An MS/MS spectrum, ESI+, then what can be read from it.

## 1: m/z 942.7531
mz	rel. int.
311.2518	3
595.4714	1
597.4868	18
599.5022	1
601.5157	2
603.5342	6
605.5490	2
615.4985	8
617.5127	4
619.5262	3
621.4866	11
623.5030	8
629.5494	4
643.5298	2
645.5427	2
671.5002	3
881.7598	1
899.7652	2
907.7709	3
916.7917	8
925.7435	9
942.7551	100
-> [M+NH4]+ of TG 58:11, C61H96O6 (rule-based lipid annotation). Observed at 9.8 min.
Peak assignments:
  595.4714 = C39H63O4+
  597.4868 = C39H65O4+
  599.5022 = C39H67O4+
  603.5342 = C39H71O4+
  605.5490 = C39H73O4+
  615.4985 = C39H67O5+
  617.5127 = C39H69O5+
  619.5262 = C46H67+
  621.4866 = C41H65O4+
  623.5030 = C41H67O4+
  629.5494 = C41H73O4+
  643.5298 = C41H71O5+
  645.5427 = C41H73O5+
  671.5002 = C45H67O4+
  942.7551 = precursor

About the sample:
Source: Rattus norvegicus
Study design: Rats received bilateral rotator cuff tears of the supraspinatus muscle. Muscle lipidomes were profiled at 0, 10, 30 and 60 days after surgery to follow changes over time.
Preparation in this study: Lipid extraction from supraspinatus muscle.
Time: 60 days after surgery
Material: supraspinatus muscle
Health: rotator cuff tear
Setting: right shoulder
Project: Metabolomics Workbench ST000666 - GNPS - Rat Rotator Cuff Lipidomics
